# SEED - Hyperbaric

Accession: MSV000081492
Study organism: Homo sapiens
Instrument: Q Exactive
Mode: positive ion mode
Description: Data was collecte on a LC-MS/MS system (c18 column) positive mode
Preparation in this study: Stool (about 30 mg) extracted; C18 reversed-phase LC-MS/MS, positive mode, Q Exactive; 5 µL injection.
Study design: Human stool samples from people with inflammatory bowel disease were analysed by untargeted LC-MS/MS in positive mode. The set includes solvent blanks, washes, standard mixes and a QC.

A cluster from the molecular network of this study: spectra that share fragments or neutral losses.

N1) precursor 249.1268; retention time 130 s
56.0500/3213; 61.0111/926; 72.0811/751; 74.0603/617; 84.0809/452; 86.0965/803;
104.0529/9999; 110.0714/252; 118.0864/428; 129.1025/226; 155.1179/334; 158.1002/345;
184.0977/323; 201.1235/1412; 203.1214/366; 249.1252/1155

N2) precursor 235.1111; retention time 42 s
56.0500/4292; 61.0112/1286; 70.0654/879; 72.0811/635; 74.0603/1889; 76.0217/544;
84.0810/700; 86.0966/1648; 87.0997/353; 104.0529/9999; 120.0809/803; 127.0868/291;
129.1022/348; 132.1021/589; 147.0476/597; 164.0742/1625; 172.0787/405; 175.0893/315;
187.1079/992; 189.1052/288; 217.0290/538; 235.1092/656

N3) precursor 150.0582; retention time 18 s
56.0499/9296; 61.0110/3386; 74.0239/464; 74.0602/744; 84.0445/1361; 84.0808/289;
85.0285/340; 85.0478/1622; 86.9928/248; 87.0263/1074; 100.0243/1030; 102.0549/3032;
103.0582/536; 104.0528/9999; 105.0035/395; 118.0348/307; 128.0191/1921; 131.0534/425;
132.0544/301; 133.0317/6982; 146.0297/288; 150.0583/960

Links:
N1 - N2: 14.0156 (+CH2)
N1 - N3: 99.0685 (+C5H9NO)

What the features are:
N1: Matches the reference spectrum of met-val. Formula C10H20N2O3S, ion [M+H]+, structure CSCCC(N)C(=O)NC(C(=O)O)C(C)C. Compound class: Carboxylic acids and derivatives.
N2: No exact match. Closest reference: met-val, CSCCC(N)C(=O)NC(C(=O)O)C(C)C ([M+H]+ 249.1267), shifted by -14.0157 (-CH2). 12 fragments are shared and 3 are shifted. So [M+H]+ of C9H18N2O3S. Probably one CH2 fewer (demethylated form or lower homolog); the site is not known. The link is tentative.
N3: [M+H]+ of Methionine (C5H11NO2S); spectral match. CSCCC(N)C(=O)O. Compound class: Organic acids and derivatives / Carboxylic acids and derivatives.
